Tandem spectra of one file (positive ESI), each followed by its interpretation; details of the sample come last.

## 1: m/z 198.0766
# STRONG (>30%)
139.039 [C7H7O3+ (C2H5NO lost)],151.977,152.071 [C8H10NO2+ (CH2O2 lost)],179.972,181.050 [C9H9O4+ (NH3 lost)]
# MEDIUM (5-30%)
55.935,73.946,91.956,105.935,115.956,124.966,133.966,135.044 [C8H7O2+ (CH5NO2 lost)],161.961,163.039 [C9H7O3+ (H2O + NH3 lost)],198.076 [C9H12NO4+ precursor]
# WEAK (<5%)
57.071,81.070,89.940,90.948,95.086,107.050,107.951,109.102,111.044,115.967,118.943,152.941
Annotation?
C9H12NO4+; most likely C9H11NO4 as [M+H]+. No structure assigned. Estimated probability 0.97. RT 88 s.

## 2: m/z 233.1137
# STRONG (>30%)
72.082 [C4H10N+],86.097 [C5H12N+],88.040 [C3H6NO2+],118.087 [C5H12NO2+],127.087 [C6H11N2O+],152.071 [C8H10NO2+ (CH7NO3 lost)],173.093 [C7H13N2O3+ (C2H4O2 lost)],187.108 [C8H15N2O3+ (CH2O2 lost)],198.077 [C9H12NO4+ (H2O + NH3 lost)],205.988
# MEDIUM (5-30%)
133.966,142.087 [C7H12NO2+ (C2H5NO3 lost)],145.966,151.977,156.959,164.985,169.097 [C8H13N2O2+ (CH2O2 + H2O lost)],170.081 [C8H12NO3+ (CH5NO2 lost)],171.922,175.977,187.977,191.972,194.941,204.008,212.951,214.923,215.912,233.114 [C9H17N2O5+ precursor]
Best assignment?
C9H17N2O5+; most likely C9H16N2O5 as [M+H]+. No structure assigned. Likely class: Carboxylic acids and derivatives. Estimated probability 0.95. RT 155 s.
Ranked candidates for C9H16N2O5 [M+H]+: Aspartyl-Valine, CC(C)C(NC(=O)C(N)CC(=O)O)C(=O)O: 18% | none of these: 82%

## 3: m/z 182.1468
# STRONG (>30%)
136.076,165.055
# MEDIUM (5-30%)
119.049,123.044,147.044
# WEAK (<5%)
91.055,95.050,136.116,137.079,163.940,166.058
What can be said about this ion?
Not annotated. RT 187 s.

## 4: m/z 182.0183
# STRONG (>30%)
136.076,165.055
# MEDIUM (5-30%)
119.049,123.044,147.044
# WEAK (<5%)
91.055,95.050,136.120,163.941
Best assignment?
Unknown. RT 187 s.

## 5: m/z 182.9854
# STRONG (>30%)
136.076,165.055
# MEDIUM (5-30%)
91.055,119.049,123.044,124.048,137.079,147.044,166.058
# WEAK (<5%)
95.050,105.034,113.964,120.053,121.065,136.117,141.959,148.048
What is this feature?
Unassigned. RT 192 s.

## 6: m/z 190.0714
# STRONG (>30%)
130.050 [C5H8NO3+ (C2H4O2 lost)]
# MEDIUM (5-30%)
84.045 [C4H6NO+],98.985,102.056 [C4H8NO2+ (C3H4O3 lost)],121.967,131.971,145.018,148.061 [C5H10NO4+ (C2H2O lost)],149.962,149.982,158.958,162.990,171.981
# WEAK (<5%)
90.948,93.055 [C3H9O3+ (C4H3NO2 lost)],113.960,130.963,143.971,144.066 [C6H10NO3+ (CH2O2 lost)],146.994,154.942,159.966,161.981,162.969,163.028,172.061,172.977,173.013
What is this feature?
C7H12NO5+; most likely C7H11NO5 as [M+H]+. No structure assigned. Estimated probability 0.99. RT 247 s.
Ranked candidates for C7H11NO5 [M+H]+: N-acetyl-dl-glutamic acid, CC(=O)NC(CCC(=O)O)C(=O)O: 34% | none of these: 66%

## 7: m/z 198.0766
# STRONG (>30%)
139.039 [C7H7O3+ (C2H5NO lost)],152.071 [C8H10NO2+ (CH2O2 lost)],181.050 [C9H9O4+ (NH3 lost)]
# MEDIUM (5-30%)
55.935,57.071 [C4H9+],73.946,81.071 [C6H9+],91.956,95.086 [C7H11+],105.935,109.102,112.040 [C5H6NO2+ (C4H6O2 lost)],123.117,135.044 [C8H7O2+ (CH5NO2 lost)],151.977,163.039 [C9H7O3+ (H2O + NH3 lost)],179.973,198.077 [C9H12NO4+ precursor]
# WEAK (<5%)
69.071 [C5H9+],71.086,84.082,107.086 [C8H11+ (CHNO4 lost)],107.951,123.946,133.967,140.047,141.091,151.112
What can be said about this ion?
C9H12NO4+; most likely C9H11NO4 as [M+H]+. No structure assigned. Estimated probability 0.94. RT 353 s.
Ranked candidates for C9H11NO4 [M+H]+: dopa, NC(Cc1ccc(O)c(O)c1)C(=O)O: 19% | none of these: 81%

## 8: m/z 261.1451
# STRONG (>30%)
84.045 [C4H6NO+],86.097 [C5H12N+],132.102 [C6H14NO2+],197.129 [C10H17N2O2+ (CH2O2 + H2O lost)]
# MEDIUM (5-30%)
102.056 [C4H8NO2+],129.066 [C5H9N2O2+],149.013,164.985,223.050,243.134 [C11H19N2O4+ (H2O lost)]
# WEAK (<5%)
69.071,84.081,110.072,131.002,148.061,151.977,163.977,168.975,169.134,186.986,198.132,213.932,225.124,230.955,231.944,243.978,246.913
Which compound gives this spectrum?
C11H21N2O5+; most likely C11H20N2O5 as [M+H]+. No structure assigned. Likely class: Carboxylic acids and derivatives. Estimated probability 0.95. RT 380 s.
Ranked candidates for C11H20N2O5 [M+H]+: Glu-Leu, CC(C)CC(NC(=O)C(N)CCC(=O)O)C(=O)O: 50% | glutamylisoleucine, CCC(C)C(NC(=O)C(N)CCC(=O)O)C(=O)O: 4% | none of these: 46%

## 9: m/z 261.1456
# STRONG (>30%)
86.097 [C5H12N+],132.102 [C6H14NO2+],197.129 [C10H17N2O2+ (CH2O2 + H2O lost)],243.134 [C11H19N2O4+ (H2O lost)]
# MEDIUM (5-30%)
70.066 [C4H8N+],84.045 [C4H6NO+],84.081 [C5H10N+],102.056 [C4H8NO2+],110.072,120.081 [C8H10N+],129.066 [C5H9N2O2+],136.076 [C8H10NO+],141.066 [C6H9N2O2+],143.118 [C7H15N2O+],225.124 [C11H17N2O3+ (2 H2O lost)]
# WEAK (<5%)
56.050,72.082,87.100,91.055,112.076,113.072,116.071 [C5H10NO2+],119.050,129.103,144.122,156.077,198.132,244.138
Which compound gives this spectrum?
C11H21N2O5+; most likely C11H20N2O5 as [M+H]+. No structure assigned. Likely class: Carboxylic acids and derivatives. Estimated probability 0.96. RT 410 s.
Ranked candidates for C11H20N2O5 [M+H]+: Glu-Leu, CC(C)CC(NC(=O)C(N)CCC(=O)O)C(=O)O: 50% | glutamylisoleucine, CCC(C)C(NC(=O)C(N)CCC(=O)O)C(=O)O: 4% | none of these: 46%

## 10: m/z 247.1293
# STRONG (>30%)
86.097 [C5H12N+],88.040 [C3H6NO2+],132.102 [C6H14NO2+],141.103 [C7H13N2O+],166.087 [C9H12NO2+ (CH7NO3 lost)],201.124 [C9H17N2O3+ (CH2O2 lost)]
# MEDIUM (5-30%)
69.071 [C5H9+],70.066 [C4H8N+],72.082 [C4H10N+],84.082 [C5H10N+],116.071 [C5H10NO2+],156.102 [C8H14NO2+ (C2H5NO3 lost)],183.114 [C9H15N2O2+ (CH2O2 + H2O lost)],184.097 [C9H14NO3+ (CH5NO2 lost)],187.108 [C8H15N2O3+ (C2H4O2 lost)],212.092 [C10H14NO4+ (H2O + NH3 lost)]
# WEAK (<5%)
70.030 [C3H4NO+],98.024 [C4H4NO2+],110.024 [C5H4NO2+],110.072,115.076,124.040 [C6H6NO2+],129.103 [C6H13N2O+],133.061,155.119 [C8H15N2O+ (C2H4O4 lost)],169.098 [C8H13N2O2+ (C2H6O3 lost)],229.120 [C10H17N2O4+ (H2O lost)],247.130 [C10H19N2O5+ precursor]
What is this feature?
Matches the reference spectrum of aspartylleucine. Formula C10H18N2O5, ion [M+H]+, structure C(CC(C)C)(NC(=O)C(N)CC(=O)O)C(=O)O. Stereochemistry is not determined. Compound class: Organic acids and derivatives > Carboxylic acids and derivatives. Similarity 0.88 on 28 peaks. RT 421 s.

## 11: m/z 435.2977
# STRONG (>30%)
435.298 [C23H39N4O4+ precursor]
# MEDIUM (5-30%)
70.066 [C4H8N+],72.082 [C4H10N+],84.045 [C4H6NO+],84.082 [C5H10N+],86.097 [C5H12N+],96.045 [C5H6NO+],102.056 [C4H8NO2+],110.072 [C5H8N3+],116.071 [C5H10NO2+],126.055 [C6H8NO2+],129.103 [C6H13N2O+],129.139 [C7H17N2+],138.055 [C7H8NO2+],144.066 [C6H10NO3+],148.061 [C5H10NO4+],191.071 [C11H11O3+],234.098,248.129 [C14H18NO3+],256.203 [C13H26N3O2+],271.214 [C13H27N4O2+],418.271 [C23H36N3O4+ (NH3 lost)]
# WEAK (<5%)
112.113 [C7H14N+],130.050 [C5H8NO3+],168.066 [C8H10NO3+],171.150 [C9H19N2O+],216.087 [C7H12N4O4+•],319.203 [C18H27N2O3+]
Annotation?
C23H39N4O4+ fits the precursor and fragments; [M+H]+ of C23H38N4O4. Structure not assigned. RT 423 s.

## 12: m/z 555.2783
# STRONG (>30%)
70.066 [C4H8N+],155.082 [C7H11N2O2+],268.130 [C12H18N3O4+],404.194
# MEDIUM (5-30%)
86.061 [C4H8NO+],86.097 [C5H12N+],116.071 [C5H10NO2+],126.055 [C6H8NO2+],127.087 [C6H11N2O+],150.078,157.097 [C7H13N2O2+],167.082 [C8H11N2O2+],185.093 [C8H13N2O3+],199.108 [C9H15N2O3+],217.119 [C9H17N2O4+],221.092 [C11H13N2O3+],224.104 [C10H14N3O3+],250.119 [C12H16N3O3+],252.135 [C12H18N3O3+],286.140 [C12H20N3O5+],307.141,321.156,325.151,339.167,343.162 [C14H23N4O6+],387.167 [C18H27O9+],422.204 [C19H28N5O6+],440.215 [C19H30N5O7+]
What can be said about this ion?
C24H39N6O9+; most likely C24H38N6O9 as [M+H]+. No structure assigned. Likely class: Polypeptides. Estimated probability 0.95. RT 446 s.

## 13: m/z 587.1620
# STRONG (>30%)
111.045 [C6H7O2+],136.062 [C5H6N5+],213.016
# MEDIUM (5-30%)
70.066 [C4H8N+],97.029 [C5H5O2+],112.051 [C4H6N3O+],115.039 [C5H7O3+],226.083,264.110,282.121
# WEAK (<5%)
69.034,72.082,75.045,83.050,84.045,84.081,85.029 [C4H5O2+],86.061,86.097,87.056,98.985 [H4O4P+],102.056,110.072,116.071 [C5H10NO2+],126.055 [C6H8NO2+],129.103,138.055,476.120
What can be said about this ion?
C20H28N8O11P+; most likely C20H27N8O11P as [M+H]+. No structure assigned. Estimated probability 0.89. RT 448 s.

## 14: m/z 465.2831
# STRONG (>30%)
110.072 [C5H8N3+],209.140,237.135 [C11H17N4O2+],332.208 [C17H26N5O2+]
# MEDIUM (5-30%)
70.066 [C4H8N+],72.082 [C4H10N+],84.045 [C4H6NO+],84.081 [C5H10N+],86.097 [C5H12N+],116.071 [C5H10NO2+],138.055 [C7H8NO2+],138.066 [C6H8N3O+],164.118 [C9H14N3+],223.156,229.155 [C11H21N2O3+],251.151 [C12H19N4O2+],350.219 [C17H28N5O3+]
# WEAK (<5%)
102.055,126.055,129.103 [C6H13N2O+],130.050,144.066,148.061 [C5H10NO4+],156.077,185.165,213.160,304.213,333.212
Best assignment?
C22H37N6O5+; most likely C22H36N6O5 as [M+H]+. No structure assigned. Likely class: Polypeptides. Estimated probability 0.98. RT 448 s.

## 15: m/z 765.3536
# STRONG (>30%)
129.103 [C6H13N2O+],290.172 [C12H24N3O5+]
# MEDIUM (5-30%)
84.082 [C5H10N+],126.055 [C6H8NO2+],138.055 [C7H8NO2+],144.066 [C6H10NO3+],168.066 [C8H10NO3+],191.118 [C11H15N2O+],195.113 [C10H15N2O2+],240.135 [C11H18N3O3+],258.145 [C11H20N3O4+],562.274
# WEAK (<5%)
70.066 [C4H8N+],84.045,86.061,102.055,116.071,136.062,186.077 [C8H12NO4+],233.129,273.145 [C12H21N2O5+],301.140 [C13H21N2O6+],329.183,356.183,365.183,383.194,401.203,419.215
What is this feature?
C31H53N6O16+; most likely C31H52N6O16 as [M+H]+. No structure assigned. Likely class: Carboxylic acids and derivatives. Estimated probability 0.92. RT 452 s.
Ranked candidates for C31H52N6O16 [M+H]+: CC(=O)NC1C(O)OC(CO)C(O)C1OC(C)C(=O)NC(C)C(=O)NC(CCC(=O)NC(CCCCN)C(=O)NC(C)C(=O)OC(C)C(=O)O)C(=O)O (in silico): 17% | none of these: 83%

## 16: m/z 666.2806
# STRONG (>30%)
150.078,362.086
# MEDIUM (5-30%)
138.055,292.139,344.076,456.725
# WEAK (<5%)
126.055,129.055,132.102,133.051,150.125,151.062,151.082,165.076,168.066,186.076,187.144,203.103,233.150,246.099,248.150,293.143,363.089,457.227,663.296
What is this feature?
Unknown. RT 456 s.

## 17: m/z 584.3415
# STRONG (>30%)
110.072 [C5H8N3+],223.156,251.151
# MEDIUM (5-30%)
70.066 [C4H8N+],86.097 [C5H12N+],138.066 [C6H8N3O+],178.134 [C10H16N3+],187.145 [C9H19N2O2+],215.140 [C10H19N2O3+],290.162,316.178,334.188,352.199
# WEAK (<5%)
72.082,83.061,84.045,84.081,116.071,126.055,166.062,197.129,206.129 [C11H16N3O+],224.159,233.150,234.124,252.154,310.213,447.272
Best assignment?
C26H46N7O8+; most likely C26H45N7O8 as [M+H]+. No structure assigned. Likely class: Polypeptides. Estimated probability 0.99. RT 461 s.

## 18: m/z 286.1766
# STRONG (>30%)
70.066 [C4H8N+],72.082 [C4H10N+],84.082 [C5H10N+],86.097 [C5H12N+],129.103 [C6H13N2O+],201.124 [C9H17N2O3+ (C4H7NO lost)]
# MEDIUM (5-30%)
69.071 [C5H9+],74.061 [C3H8NO+],84.045 [C4H6NO+],88.040 [C3H6NO2+],110.072 [C5H8N3+],116.071 [C5H10NO2+],120.081 [C8H10N+],130.106,141.103 [C7H13N2O+],147.113 [C6H15N2O2+],156.102 [C8H14NO2+],187.145 [C9H19N2O2+ (C4H5NO2 lost)],226.156 [C11H20N3O2+ (C2H4O2 lost)],228.171 [C11H22N3O2+ (C2H2O2 lost)],229.155 [C11H21N2O3+ (C2H3NO lost)],244.166 [C11H22N3O3+ (C2H2O lost)]
# WEAK (<5%)
55.055,130.087 [C6H12NO2+],156.077,183.114 [C9H15N2O2+],183.150 [C10H19N2O+],202.128
Annotation?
C13H24N3O4+; most likely C13H23N3O4 as [M+H]+. No structure assigned. Estimated probability 0.96. RT 469 s.

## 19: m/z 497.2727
# STRONG (>30%)
70.066 [C4H8N+],230.114 [C9H16N3O4+],327.167 [C14H23N4O5+]
# MEDIUM (5-30%)
84.081 [C5H10N+],86.097 [C5H12N+],110.072 [C5H8N3+],116.071 [C5H10NO2+],126.055 [C6H8NO2+],127.087 [C6H11N2O+],155.082 [C7H11N2O2+],173.129 [C8H17N2O2+],268.166 [C13H22N3O3+],310.140 [C14H20N3O5+],384.188 [C16H26N5O6+]
# WEAK (<5%)
72.082 [C4H10N+],84.045,87.056,120.081,129.103,133.061,171.113,195.113 [C10H15N2O2+],213.124 [C10H17N2O3+],217.119,252.134 [C12H18N3O3+],328.170,365.219,497.277 [C22H37N6O7+ precursor]
Which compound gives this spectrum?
C22H37N6O7+; most likely C22H36N6O7 as [M+H]+. No structure assigned. Likely class: Polypeptides. Estimated probability 0.99. RT 470 s.

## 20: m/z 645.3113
# STRONG (>30%)
70.066 [C4H8N+],199.108 [C9H15N2O3+],227.103
# MEDIUM (5-30%)
72.082 [C4H10N+],86.097 [C5H12N+],205.119 [C8H17N2O4+],326.172 [C15H24N3O5+],342.130,431.215,441.199
# WEAK (<5%)
102.056,106.050 [C3H8NO3+],110.072,116.071,143.118,169.097,185.093,187.108,201.124,211.108,213.087 [C9H13N2O4+],215.103,229.118,244.130,298.177 [C14H24N3O4+],312.157,324.121,413.204
Identity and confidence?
C27H45N6O12+; most likely C27H44N6O12 as [M+H]+. No structure assigned. Likely class: Polypeptides. Estimated probability 1.00. RT 473 s.

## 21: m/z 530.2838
# STRONG (>30%)
70.066 [C4H8N+],187.108 [C8H15N2O3+]
# MEDIUM (5-30%)
84.045 [C4H6NO+],86.097 [C5H12N+],153.103 [C8H13N2O+],171.113 [C8H15N2O2+],181.098 [C9H13N2O2+],199.108 [C9H15N2O3+],215.139 [C10H19N2O3+],243.134 [C11H19N2O4+],288.156 [C12H22N3O5+]
# WEAK (<5%)
72.082 [C4H10N+],74.061,84.081,102.055,110.072,114.067,116.071,155.082,167.082,185.093,188.112,213.087,231.098,264.134,270.145,344.183,381.178
Best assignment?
Composition C23H40N5O9+; not identified further. Estimated probability 1.00. RT 474 s.

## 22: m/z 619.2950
# STRONG (>30%)
70.066 [C4H8N+],72.082 [C4H10N+],129.103 [C6H13N2O+],157.097 [C7H13N2O2+],245.077 [C9H13N2O6+],245.114 [C10H17N2O5+],272.124 [C11H18N3O5+]
# MEDIUM (5-30%)
84.045 [C4H6NO+],84.081 [C5H10N+],86.097 [C5H12N+],87.056 [C3H7N2O+],101.072 [C4H9N2O+],102.055 [C4H8NO2+],110.072 [C5H8N3+],116.071 [C5H10NO2+],126.055 [C6H8NO2+],136.076 [C8H10NO+],183.113 [C9H15N2O2+],183.149 [C10H19N2O+],201.124 [C9H17N2O3+],213.124 [C10H17N2O3+],217.083 [C8H13N2O5+],228.134 [C10H18N3O3+],229.119 [C10H17N2O4+],231.062 [C8H11N2O6+],259.058,344.146,401.167
Annotation?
C25H43N6O12+; most likely C25H42N6O12 as [M+H]+. No structure assigned. Estimated probability 0.91. RT 476 s.

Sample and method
Source: Mus musculus
MS platform: Q-Exactive
Study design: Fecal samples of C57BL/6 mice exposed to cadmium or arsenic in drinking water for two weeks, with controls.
Method: nanoLC Q-Exactive positive DDA
Strain: C57BL/6
Time: 2 weeks exposure
Material: feces
Medium: drinking water
Data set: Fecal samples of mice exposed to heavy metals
